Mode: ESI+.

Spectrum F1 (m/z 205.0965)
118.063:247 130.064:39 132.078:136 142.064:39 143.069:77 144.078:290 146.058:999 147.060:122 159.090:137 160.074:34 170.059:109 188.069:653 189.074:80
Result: C11H12N2O2, seen as [M+H]+. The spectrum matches Tryptophan, NC(Cc1c[nH]c2ccccc12)C(=O)O (MSI level 2). Stereochemistry is not determined. Retention time: 1.6 min.
Fragment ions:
- 188.069: C11H10NO2+ (NH3 lost)
- 170.059: C11H8NO+ (H2O + NH3 lost)
- 130.064: C9H8N+ indolylmethyl (quinolinium)

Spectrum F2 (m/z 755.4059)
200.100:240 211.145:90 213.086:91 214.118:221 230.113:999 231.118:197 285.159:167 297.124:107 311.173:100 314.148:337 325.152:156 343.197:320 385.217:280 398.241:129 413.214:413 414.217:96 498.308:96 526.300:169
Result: Formula only (level 4): C41H51FN8O5, [M+H]+. Retention time: 3.3 min.
Fragment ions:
- 526.300: C28H40N5O5+
- 211.145: C8H20FN2O3+
- 200.100: C14H13F+•

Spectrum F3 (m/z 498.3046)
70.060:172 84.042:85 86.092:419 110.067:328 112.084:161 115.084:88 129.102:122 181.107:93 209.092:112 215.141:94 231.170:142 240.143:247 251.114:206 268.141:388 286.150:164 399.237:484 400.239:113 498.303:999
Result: C22H40N7O6+; most likely C22H39N7O6 as [M+H]+. No structure assigned. Retention time: 3.5 min.
Fragment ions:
- 498.303: C22H40N7O6+ (precursor)
- 286.150: C11H20N5O4+
- 251.114: C11H15N4O3+
- 240.143: C9H22NO6+
- 231.170: C11H23N2O3+
- 215.141: C13H17N3+•
- 209.092: C10H13N2O3+
- 181.107: C7H17O5+
Possible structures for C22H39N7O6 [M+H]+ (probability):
- 12% CC(C)CC(NC(=O)C(CCCNC(=N)N)NC(=O)C1CCC(=O)N1)C(=O)NC(C(=O)O)C(C)C (in silico)
- 5% CCC(C)C(NC(=O)C(CCCNC(=N)N)NC(=O)C1CCC(=O)N1)C(=O)NC(C(=O)O)C(C)C (in silico)
- 83% none of these

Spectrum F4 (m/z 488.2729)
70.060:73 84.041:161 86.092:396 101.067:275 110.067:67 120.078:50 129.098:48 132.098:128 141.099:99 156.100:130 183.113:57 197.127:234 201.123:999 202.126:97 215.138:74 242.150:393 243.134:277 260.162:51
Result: C21H38N5O8+; most likely C21H37N5O8 as [M+H]+. No structure assigned. Retention time: 3.8 min.
Fragment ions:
- 243.134: C11H19N2O4+
- 242.150: C11H20N3O3+
- 215.138: C10H19N2O3+
- 201.123: C9H17N2O3+
- 197.127: C10H17N2O2+
- 183.113: C9H15N2O2+

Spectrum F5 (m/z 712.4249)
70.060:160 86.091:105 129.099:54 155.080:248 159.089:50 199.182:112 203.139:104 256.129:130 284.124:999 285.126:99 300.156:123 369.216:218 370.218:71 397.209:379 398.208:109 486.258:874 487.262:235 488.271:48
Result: C33H58N7O10+; most likely C33H57N7O10 as [M+H]+. No structure assigned. Retention time: 4.1 min.
Fragment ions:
- 488.271: C21H38N5O8+
- 486.258: C21H36N5O8+
- 398.208: C24H30O5+•
- 397.209: C18H29N4O6+
- 369.216: C22H29N2O3+
- 203.139: C9H19N2O3+
- 155.080: C5H9N5O+•

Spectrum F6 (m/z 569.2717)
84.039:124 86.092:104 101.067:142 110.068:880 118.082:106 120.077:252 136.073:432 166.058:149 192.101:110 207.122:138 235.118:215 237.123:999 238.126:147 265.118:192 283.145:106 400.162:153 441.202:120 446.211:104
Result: No annotation. Retention time: 4.3 min.

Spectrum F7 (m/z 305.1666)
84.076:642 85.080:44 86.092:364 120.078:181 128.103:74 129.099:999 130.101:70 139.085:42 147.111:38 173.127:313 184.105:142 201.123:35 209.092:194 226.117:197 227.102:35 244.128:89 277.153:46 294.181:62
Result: Not annotated. Retention time: 3.3 min.

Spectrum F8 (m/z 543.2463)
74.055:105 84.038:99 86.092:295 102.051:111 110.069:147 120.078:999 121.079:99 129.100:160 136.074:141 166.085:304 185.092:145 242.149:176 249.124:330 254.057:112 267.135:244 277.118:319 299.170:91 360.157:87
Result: C27H35N4O8+; most likely C27H34N4O8 as [M+H]+. No structure assigned. Retention time: 3.9 min.
Fragment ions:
- 277.118: C14H17N2O4+
- 267.135: C13H19N2O4+
- 249.124: C13H17N2O3+
- 242.149: C11H20N3O3+
- 185.092: C8H13N2O3+
- 166.085: C9H12NO2+
Possible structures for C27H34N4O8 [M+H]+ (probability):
- 16% CC(O)C(NC(=O)C(CCC(=O)O)NC(=O)C(N)Cc1ccccc1)C(=O)NC(Cc1ccccc1)C(=O)O (in silico)
- 84% none of these

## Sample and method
Organism: Homo sapiens
MS platform: maXis
Preparation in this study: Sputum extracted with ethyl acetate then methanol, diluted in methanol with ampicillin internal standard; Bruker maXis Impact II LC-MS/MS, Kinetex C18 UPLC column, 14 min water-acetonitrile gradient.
Extract: ethyl acetate and methanol
Material: sputum
Clinical group: cystic fibrosis
Method: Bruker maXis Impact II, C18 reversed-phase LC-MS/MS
Project: Longitudinal CF Sputum Samples
